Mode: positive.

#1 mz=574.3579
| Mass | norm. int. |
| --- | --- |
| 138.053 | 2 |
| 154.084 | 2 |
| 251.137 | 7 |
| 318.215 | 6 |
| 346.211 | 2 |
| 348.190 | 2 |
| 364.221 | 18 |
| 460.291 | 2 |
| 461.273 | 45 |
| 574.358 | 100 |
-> Likely formula C28H49N5O6 ([M+Na]+, ion C28H49N5NaO6+). Observed at 3.2 min.
Fragment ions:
138.053 C5H9NNaO2+
154.084 C6H13NNaO2+
251.137 C11H20N2NaO3+
318.215 C16H29N3NaO2+
364.221 C17H31N3NaO4+
461.273 C22H38N4NaO5+
574.358 C28H49N5NaO6+ precursor
Structure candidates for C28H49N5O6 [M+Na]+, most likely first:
CCC(C)C(N)C(=O)N1CCCC1C(=O)NC(C(=O)N1CCCC1C(=O)NC(C(=O)O)C(C)CC)C(C)CC (in silico), p=0.14
CC(C)CC(N)C(=O)N1CCCC1C(=O)NC(CC(C)C)C(=O)N1CCCC1C(=O)NC(CC(C)C)C(=O)O, p=0.07
other, p=0.79

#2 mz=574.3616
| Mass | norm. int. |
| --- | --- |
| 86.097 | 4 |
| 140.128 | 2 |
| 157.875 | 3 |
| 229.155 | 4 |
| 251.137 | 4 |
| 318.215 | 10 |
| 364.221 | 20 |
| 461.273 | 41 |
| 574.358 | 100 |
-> No confident match or formula. Observed at 3.2 min.

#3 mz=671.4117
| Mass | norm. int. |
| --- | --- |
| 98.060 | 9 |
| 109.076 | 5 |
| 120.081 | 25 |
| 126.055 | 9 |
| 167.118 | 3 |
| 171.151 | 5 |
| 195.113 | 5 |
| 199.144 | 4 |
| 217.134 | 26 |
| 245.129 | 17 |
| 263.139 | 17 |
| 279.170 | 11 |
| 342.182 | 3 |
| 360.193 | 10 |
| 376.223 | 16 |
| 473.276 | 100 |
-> Likely formula C35H54N6O7 ([M+H]+, ion C35H55N6O7+). Likely class: Polypeptides. Observed at 3.2 min.
Fragment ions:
98.060 C5H8NO+
109.076 C6H9N2+
120.081 C8H10N+
126.055 C6H8NO2+
195.113 C10H15N2O2+
199.144 C10H19N2O2+
217.134 C13H17N2O+
245.129 C14H17N2O2+
263.139 C14H19N2O3+
279.170 C15H23N2O3+
360.193 C19H26N3O4+
376.223 C20H30N3O4+
473.276 C25H37N4O5+
Structure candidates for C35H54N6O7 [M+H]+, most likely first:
CC(C)CC(NC(=O)C(Cc1ccccc1)NC(=O)C1CCCN1C(=O)C1CCCN1C(=O)C(NC(=O)C(N)C(C)C)C(C)C)C(=O)O, p=0.47
CCC(C)C(NC(=O)C(Cc1ccccc1)NC(=O)C1CCCN1C(=O)C1CCCN1C(=O)C(NC(=O)C(N)C(C)C)C(C)C)C(=O)O (in silico), p=0.03
other, p=0.50

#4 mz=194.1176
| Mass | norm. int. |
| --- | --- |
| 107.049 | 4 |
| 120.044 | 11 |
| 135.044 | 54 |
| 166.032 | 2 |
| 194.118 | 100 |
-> Likely formula C11H15NO2 ([M+H]+, ion C11H16NO2+). Observed at 3.4 min.
Fragment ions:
107.049 C7H7O+
120.044 C7H6NO+
135.044 C8H7O2+
194.118 C11H16NO2+ precursor

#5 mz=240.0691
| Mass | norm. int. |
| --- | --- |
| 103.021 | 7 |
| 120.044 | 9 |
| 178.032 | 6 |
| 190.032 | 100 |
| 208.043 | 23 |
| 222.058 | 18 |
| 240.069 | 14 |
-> Likely formula C11H13NO3S ([M+H]+, ion C11H14NO3S+). Observed at 3.6 min.
Fragment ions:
103.021 C4H7OS+
120.044 C7H6NO+
178.032 C9H8NOS+
190.032 C10H8NOS+
208.043 C10H10NO2S+
222.058 C11H12NO2S+
240.069 C11H14NO3S+ precursor
Structure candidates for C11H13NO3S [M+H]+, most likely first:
COC(O)C1CSC(c2ccccc2O)=N1 (in silico), p=0.09
COCC1(O)CSC(c2ccccc2O)=N1 (in silico), p=0.04
COC1(CO)CSC(c2ccccc2O)=N1 (in silico), p=0.03
COC1SC(c2ccccc2O)=NC1CO (in silico), p=0.03
other, p=0.81

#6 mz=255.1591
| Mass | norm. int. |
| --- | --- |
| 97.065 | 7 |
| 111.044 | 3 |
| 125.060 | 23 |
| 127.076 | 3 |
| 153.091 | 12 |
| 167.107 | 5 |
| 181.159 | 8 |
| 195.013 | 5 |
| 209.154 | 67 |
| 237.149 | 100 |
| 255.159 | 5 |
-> Likely formula C14H22O4 ([M+H]+, ion C14H23O4+). Observed at 3.7 min.
Fragment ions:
97.065 C6H9O+
125.060 C7H9O2+
153.091 C9H13O2+
167.107 C10H15O2+
181.159 C12H21O+
209.154 C13H21O2+
237.149 C14H21O3+
255.159 C14H23O4+ precursor

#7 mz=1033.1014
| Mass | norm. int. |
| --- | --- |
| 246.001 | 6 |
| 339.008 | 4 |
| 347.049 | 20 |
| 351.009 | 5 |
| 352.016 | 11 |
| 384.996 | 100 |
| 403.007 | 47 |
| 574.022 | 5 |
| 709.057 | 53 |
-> Not annotated. Observed at 3.8 min.

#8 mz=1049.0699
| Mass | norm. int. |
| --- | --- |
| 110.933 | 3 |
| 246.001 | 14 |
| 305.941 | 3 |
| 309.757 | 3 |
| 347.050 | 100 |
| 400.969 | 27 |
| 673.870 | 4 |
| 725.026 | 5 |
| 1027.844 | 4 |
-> Unknown. Observed at 3.8 min.

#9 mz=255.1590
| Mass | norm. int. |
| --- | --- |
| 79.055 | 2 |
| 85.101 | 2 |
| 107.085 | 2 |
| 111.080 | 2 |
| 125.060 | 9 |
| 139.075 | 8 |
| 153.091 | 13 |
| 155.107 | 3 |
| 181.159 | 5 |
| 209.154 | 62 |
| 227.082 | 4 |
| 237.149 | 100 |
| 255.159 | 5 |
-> Likely formula C14H22O4 ([M+H]+, ion C14H23O4+). Observed at 3.9 min.
Fragment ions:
125.060 C7H9O2+
139.075 C8H11O2+
153.091 C9H13O2+
181.159 C12H21O+
209.154 C13H21O2+
237.149 C14H21O3+
255.159 C14H23O4+ precursor

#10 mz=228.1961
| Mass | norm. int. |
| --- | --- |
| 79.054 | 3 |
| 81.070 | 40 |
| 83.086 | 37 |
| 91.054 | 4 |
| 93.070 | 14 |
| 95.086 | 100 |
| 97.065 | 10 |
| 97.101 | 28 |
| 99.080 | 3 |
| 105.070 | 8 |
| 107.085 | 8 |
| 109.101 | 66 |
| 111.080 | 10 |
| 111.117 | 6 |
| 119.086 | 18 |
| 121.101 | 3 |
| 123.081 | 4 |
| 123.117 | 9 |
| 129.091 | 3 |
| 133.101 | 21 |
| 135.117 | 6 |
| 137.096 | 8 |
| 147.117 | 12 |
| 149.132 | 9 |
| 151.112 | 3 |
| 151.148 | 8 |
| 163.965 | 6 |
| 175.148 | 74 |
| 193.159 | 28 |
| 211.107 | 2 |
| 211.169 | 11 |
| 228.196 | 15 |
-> Composition C13H26NO2+; not identified further. Likely class: Fatty Acyls. Observed at 4.0 min.
Fragment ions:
81.070 C6H9+
83.086 C6H11+
93.070 C7H9+
95.086 C7H11+
97.065 C6H9O+
97.101 C7H13+
105.070 C8H9+
107.085 C8H11+
109.101 C8H13+
111.080 C7H11O+
111.117 C8H15+
119.086 C9H11+
123.117 C9H15+
133.101 C10H13+
135.117 C10H15+
147.117 C11H15+
149.132 C11H17+
151.148 C11H19+
175.148 C13H19+
193.159 C13H21O+
211.169 C13H23O2+
228.196 C13H26NO2+ precursor

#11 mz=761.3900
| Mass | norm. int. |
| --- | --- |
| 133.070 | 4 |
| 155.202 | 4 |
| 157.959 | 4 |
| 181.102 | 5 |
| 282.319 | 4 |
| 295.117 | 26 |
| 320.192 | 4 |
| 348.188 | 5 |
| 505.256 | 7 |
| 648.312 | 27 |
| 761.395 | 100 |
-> Not annotated. Observed at 4.1 min.

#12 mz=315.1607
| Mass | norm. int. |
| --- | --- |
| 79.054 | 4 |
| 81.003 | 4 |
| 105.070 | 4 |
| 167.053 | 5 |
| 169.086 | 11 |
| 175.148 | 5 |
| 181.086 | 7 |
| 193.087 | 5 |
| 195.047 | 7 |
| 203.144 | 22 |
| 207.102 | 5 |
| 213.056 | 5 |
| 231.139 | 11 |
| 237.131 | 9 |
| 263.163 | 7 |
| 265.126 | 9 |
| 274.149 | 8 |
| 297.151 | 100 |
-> No confident match or formula. Observed at 4.1 min.

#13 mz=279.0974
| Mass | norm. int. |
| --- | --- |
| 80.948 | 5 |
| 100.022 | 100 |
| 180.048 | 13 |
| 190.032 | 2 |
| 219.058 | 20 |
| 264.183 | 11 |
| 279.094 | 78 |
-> No annotation. Observed at 4.1 min.

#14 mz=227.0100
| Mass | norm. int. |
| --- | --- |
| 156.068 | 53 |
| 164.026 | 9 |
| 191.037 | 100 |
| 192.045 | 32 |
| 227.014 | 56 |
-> No annotation. Observed at 4.6 min.

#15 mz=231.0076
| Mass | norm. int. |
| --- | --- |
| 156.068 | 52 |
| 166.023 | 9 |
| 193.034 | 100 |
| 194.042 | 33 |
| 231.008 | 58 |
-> No annotation. Observed at 4.6 min.

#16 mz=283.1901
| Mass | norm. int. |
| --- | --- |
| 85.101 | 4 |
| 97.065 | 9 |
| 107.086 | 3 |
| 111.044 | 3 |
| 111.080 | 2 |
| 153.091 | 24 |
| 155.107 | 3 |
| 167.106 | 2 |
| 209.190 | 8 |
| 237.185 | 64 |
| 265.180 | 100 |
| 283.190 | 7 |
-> Likely formula C16H26O4 ([M+H]+, ion C16H27O4+). Observed at 4.7 min.
Fragment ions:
85.101 C6H13+
97.065 C6H9O+
153.091 C9H13O2+
209.190 C14H25O+
237.185 C15H25O2+
265.180 C16H25O3+
283.190 C16H27O4+ precursor

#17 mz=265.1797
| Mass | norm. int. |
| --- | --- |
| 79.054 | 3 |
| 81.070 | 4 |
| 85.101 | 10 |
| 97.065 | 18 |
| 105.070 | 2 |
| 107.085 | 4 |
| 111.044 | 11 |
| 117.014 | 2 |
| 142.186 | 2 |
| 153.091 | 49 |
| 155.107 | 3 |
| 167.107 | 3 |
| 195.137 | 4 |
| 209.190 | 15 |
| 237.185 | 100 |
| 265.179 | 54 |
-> Composition C16H25O3+; not identified further. Observed at 4.7 min.
Fragment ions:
81.070 C6H9+
85.101 C6H13+
97.065 C6H9O+
107.085 C8H11+
111.044 C6H7O2+
153.091 C9H13O2+
209.190 C14H25O+
237.185 C15H25O2+
265.179 C16H25O3+ precursor

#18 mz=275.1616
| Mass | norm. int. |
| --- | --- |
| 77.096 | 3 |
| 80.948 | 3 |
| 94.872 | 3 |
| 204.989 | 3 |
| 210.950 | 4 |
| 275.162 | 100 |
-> No confident match or formula. Observed at 4.8 min.

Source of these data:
Source: Pseudomonas chlororaphis
Acquired on: Q Exactive
Medium: LB agar
Genotype: wild type
Time: 96 h
Project: Pseud Bac timecourse 2
MassIVE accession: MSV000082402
